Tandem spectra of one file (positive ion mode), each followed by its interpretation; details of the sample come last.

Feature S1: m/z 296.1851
peaks = [(123.0804,218,"C8H11O+"),(157.1012,210,"C12H13+"),(159.1169,164,"C12H15+"),(165.0909,118),(173.1324,139,"C13H17+"),(185.0960,124,"C13H13O+"),(187.1117,154,"C13H15O+"),(201.1273,211,"C14H17O+ (loss of C2H9NO3)"),(205.1222,146,"C13H17O2+ (loss of C3H9NO2)"),(219.1380,342,"C14H19O2+ (loss of C2H7NO2)"),(229.1223,736,"C15H17O2+ (loss of CH9NO2)"),(233.1536,275,"C15H21O2+ (loss of CH5NO2)"),(246.1488,485,"C15H20NO2+ (loss of CH6O2)"),(247.1328,999,"C15H19O3+ (loss of CH7NO)"),(251.1640,190,"C15H23O3+ (loss of CH3NO)"),(261.1484,690,"C16H21O3+ (loss of H2O + NH3)"),(264.1593,383,"C15H22NO3+ (loss of CH4O)"),(279.1589,934,"C16H23O4+ (loss of NH3)")]
Interpretation: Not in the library, but it fragments like Cycloheximide (CC1CC(C)C(=O)C(C(O)CC2CC(=O)N=C(O)C2)C1) offset by +14.0157 = +CH2. Formula C16H25NO4, [M+H]+. Treat the relationship as a lead only. It comes off at 232 s.

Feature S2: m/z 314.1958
peaks = [(156.0654,66,"C7H10NO3+"),(157.1012,81,"C12H13+"),(170.0811,262,"C8H12NO3+"),(171.0651,249,"C8H11O4+"),(188.0916,105,"C8H14NO4+"),(201.1272,93,"C14H17O+"),(219.1379,158,"C14H19O2+ (loss of C2H9NO3)"),(229.1223,321,"C15H17O2+ (loss of CH11NO3)"),(233.1535,157,"C15H21O2+ (loss of CH7NO3)"),(246.1487,317,"C15H20NO2+ (loss of CH8O3)"),(247.1328,528,"C15H19O3+ (loss of CH9NO2)"),(251.1640,99,"C15H23O3+ (loss of CH5NO2)"),(261.1484,478,"C16H21O3+ (loss of 2 H2O + NH3)"),(264.1593,364,"C15H22NO3+ (loss of CH6O2)"),(265.1433,75,"C15H21O4+ (loss of CH7NO)"),(279.1589,999,"C16H23O4+ (loss of H2O + NH3)"),(280.1622,111),(296.1855,142,"C16H26NO4+ (loss of H2O)")]
Interpretation: The ion is C16H28NO5+. It comes off at 227 s.

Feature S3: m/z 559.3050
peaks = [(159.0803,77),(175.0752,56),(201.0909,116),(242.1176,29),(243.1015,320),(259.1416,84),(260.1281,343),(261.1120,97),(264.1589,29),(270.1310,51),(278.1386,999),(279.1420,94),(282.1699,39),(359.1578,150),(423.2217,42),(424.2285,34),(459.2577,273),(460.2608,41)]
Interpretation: Unassigned. It comes off at 222 s.

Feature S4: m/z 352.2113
peaks = [(109.0648,862,"C7H9O+"),(114.0549,356,"C5H8NO2+"),(116.0706,999,"C5H10NO2+"),(123.0804,145,"C8H11O+"),(135.0804,238,"C9H11O+"),(143.0854,105,"C11H11+"),(145.1012,108,"C11H13+"),(147.0804,114,"C10H11O+"),(161.0961,538,"C11H13O+"),(185.0959,116,"C13H13O+"),(187.1117,229,"C13H15O+"),(239.1430,599,"C17H19O+"),(244.0393,167),(256.1695,727,"C17H22NO+ (loss of C2H8O4)"),(257.1535,487,"C17H21O2+ (loss of C2H9NO3)"),(262.0500,165),(274.1799,235,"C17H24NO2+ (loss of C2H6O3)"),(298.1797,150,"C19H24NO2+ (loss of 3 H2O)")]
Interpretation: Likely formula C19H29NO5 ([M+H]+, ion C19H30NO5+). It comes off at 222 s.

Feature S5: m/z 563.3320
peaks = [(156.0654,55,"C7H10NO3+"),(157.1012,63,"C12H13+"),(185.0959,39),(187.1116,55,"C13H15O+"),(201.1273,50,"C14H17O+"),(205.1222,71,"C13H17O2+"),(218.1539,73,"C14H20NO+"),(219.1379,140,"C14H19O2+"),(229.1222,375,"C15H17O2+"),(237.1484,86,"C14H21O3+"),(246.1487,422,"C15H20NO2+"),(247.1327,784,"C15H19O3+"),(248.1361,72),(264.1593,999,"C15H22NO3+"),(265.1433,749,"C15H21O4+"),(266.1466,76),(282.1698,719,"C15H24NO4+"),(283.1731,75)]
Interpretation: The ion is C30H47N2O8+. It comes off at 226 s.

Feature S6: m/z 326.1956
peaks = [(109.1012,663,"C8H13+"),(111.1168,137,"C8H15+"),(114.0549,999,"C5H8NO2+"),(137.0597,261,"C8H9O2+"),(137.0960,205,"C9H13O+"),(142.0498,153,"C6H8NO3+"),(152.0706,392,"C8H10NO2+"),(154.0862,243,"C8H12NO2+"),(154.1226,822,"C9H16NO+"),(166.1226,259,"C10H16NO+"),(172.0967,194,"C8H14NO3+"),(180.0654,213,"C9H10NO3+"),(198.0759,189,"C9H12NO4+"),(224.1644,444,"C13H22NO2+"),(270.1698,83,"C14H24NO4+ (loss of C3H4O)"),(290.1749,642,"C17H24NO3+ (loss of 2 H2O)"),(308.1855,258,"C17H26NO4+ (loss of H2O)"),(326.1960,748,"C17H28NO5+ (precursor)")]
Interpretation: The ion is C17H28NO5+. It comes off at 224 s.

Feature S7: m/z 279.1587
peaks = [(107.0855,279,"C8H11+"),(123.0804,264,"C8H11O+"),(125.0961,263,"C8H13O+"),(143.0855,285,"C11H11+"),(155.0702,183,"C8H11O3+"),(157.1012,152,"C12H13+"),(183.1168,205,"C14H15+ (loss of C2H8O4)"),(185.0960,257,"C13H13O+ (loss of C3H10O3)"),(187.1117,294,"C13H15O+ (loss of C3H8O3)"),(201.1273,322,"C14H17O+ (loss of C2H6O3)"),(203.1065,156,"C13H15O2+ (loss of C3H8O2)"),(205.1223,226,"C13H17O2+ (loss of C3H6O2)"),(219.1379,228,"C14H19O2+ (loss of C2H4O2)"),(229.1223,877,"C15H17O2+ (loss of CH6O2)"),(243.1379,158,"C16H19O2+ (loss of 2 H2O)"),(247.1328,999,"C15H19O3+ (loss of CH4O)"),(261.1484,983,"C16H21O3+ (loss of H2O)"),(279.1588,981,"C16H23O4+ (precursor)")]
Interpretation: The ion is C16H23O4+. Possibly an in-source product of S1. It comes off at 229 s.

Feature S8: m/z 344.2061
peaks = [(109.1011,549,"C8H13+"),(111.1167,141,"C8H15+"),(114.0549,999,"C5H8NO2+"),(137.0596,237,"C8H9O2+"),(137.0960,162,"C9H13O+"),(142.0498,144,"C6H8NO3+"),(152.0705,391,"C8H10NO2+"),(154.0862,231,"C8H12NO2+"),(154.1225,767,"C9H16NO+"),(166.1225,237,"C10H16NO+"),(172.0967,179,"C8H14NO3+"),(180.0653,203,"C9H10NO3+"),(198.0759,196,"C9H12NO4+"),(224.1643,418,"C13H22NO2+"),(290.1748,641,"C17H24NO3+ (loss of 3 H2O)"),(308.1854,279,"C17H26NO4+ (loss of 2 H2O)"),(326.1960,854,"C17H28NO5+ (loss of H2O)"),(327.1993,105)]
Interpretation: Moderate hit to 3-hydroxy-6-[[(E)-3-hydroxy-2,4-dimethylhept-4-enoyl]amino]-2,4-dimethyl-5-oxohexanoic acid, CCC=C(C)C(O)C(C)C(O)=NCC(=O)C(C)C(O)C(C)C(=O)O; C17H29NO6 as [M+H]+. The formula is firmer than the structure. (Organic acids and derivatives > Hydroxy acids and derivatives). It comes off at 224 s.

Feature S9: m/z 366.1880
peaks = [(166.0838,156,"C7H13NNaO2+"),(212.0891,23,"C8H15NNaO4+"),(246.1463,30,"C13H21NNaO2+"),(264.1568,999,"C13H23NNaO3+"),(265.1603,83),(268.1153,111,"C11H19NNaO5+ (loss of C6H10O)"),(292.1517,26,"C14H23NNaO4+ (loss of C3H6O2)"),(304.1880,38),(348.1779,86,"C17H27NNaO5+ (loss of H2O)"),(366.1885,984,"C17H29NNaO6+ (precursor)")]
Interpretation: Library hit: 3-hydroxy-6-[[(E)-3-hydroxy-2,4-dimethylhept-4-enoyl]amino]-2,4-dimethyl-5-oxohexanoic acid; C17H29NO6; [M+Na]+; CCC=C(C)C(O)C(C)C(O)=NCC(=O)C(C)C(O)C(C)C(=O)O. (Organic acids and derivatives / Hydroxy acids and derivatives). It comes off at 225 s.

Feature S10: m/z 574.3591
peaks = [(120.0808,95,"C8H10N+"),(185.1648,127,"C10H21N2O+"),(213.1598,256,"C11H21N2O2+"),(215.1391,999,"C10H19N2O3+"),(216.1427,55),(217.1336,61,"C13H17N2O+"),(230.1025,91),(245.1284,102,"C14H17N2O2+"),(293.1546,73,"C20H21O2+"),(315.2066,31),(362.2074,254,"C19H28N3O4+"),(363.2107,29)]
Interpretation: Likely formula C30H47N5O6 ([M+H]+, ion C30H48N5O6+). Class: Polypeptides. It comes off at 221 s.

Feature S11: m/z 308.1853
peaks = [(109.0648,172,"C7H9O+"),(109.1012,999,"C8H13+"),(111.1168,70,"C8H15+"),(137.0597,190,"C8H9O2+"),(137.0961,219,"C9H13O+"),(145.1012,53,"C11H13+"),(152.0707,121,"C8H10NO2+"),(154.0863,287,"C8H12NO2+"),(154.1227,679,"C9H16NO+"),(156.0656,101,"C7H10NO3+"),(166.1227,316,"C10H16NO+"),(172.0968,334,"C8H14NO3+"),(180.0655,115,"C9H10NO3+"),(198.0758,57,"C9H12NO4+"),(252.1591,75,"C14H22NO3+ (loss of C3H4O)"),(262.1803,64,"C16H24NO2+ (loss of CH2O2)"),(290.1750,523,"C17H24NO3+ (loss of H2O)"),(308.1854,679,"C17H26NO4+ (precursor)")]
Interpretation: The ion is C17H26NO4+. It comes off at 232 s.

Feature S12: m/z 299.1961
peaks = [(159.1167,27,"C12H15+"),(173.1323,22,"C13H17+"),(187.1116,28,"C13H15O+"),(201.1272,36,"C14H17O+ (loss of CH10N2O3)"),(205.1222,26,"C13H17O2+ (loss of C2H10N2O2)"),(218.1538,45,"C14H20NO+ (loss of CH7NO3)"),(219.1378,115,"C14H19O2+ (loss of CH8N2O2)"),(229.1222,123),(246.1487,722,"C15H20NO2+ (loss of 2 H2O + NH3)"),(247.1327,309),(247.1515,57),(248.1360,24),(264.1592,999,"C15H22NO3+ (loss of H2O + NH3)"),(265.1431,303),(265.1622,85),(266.1464,26),(282.1697,975,"C15H24NO4+ (loss of NH3)"),(283.1731,91)]
Interpretation: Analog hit: Cycloheximide | CC1CC(C)C(=O)C(C(O)CC2CC(=O)N=C(O)C2)C1 | [M+H]+ | delta +17.0265 | +H3N. That gives C15H27N2O4+. Most simply ammonia added, most simply the ammonium adduct of the same compound, position undetermined. The formula is firmer than the structure. It comes off at 218 s.

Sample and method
Source: Streptomyces sp.
Mass spectrometer: Q Exactive
Time: 14 days
Method: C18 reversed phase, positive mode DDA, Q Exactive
Extract: methanol
Material: culture extract
Medium: ISP-2 agar
Data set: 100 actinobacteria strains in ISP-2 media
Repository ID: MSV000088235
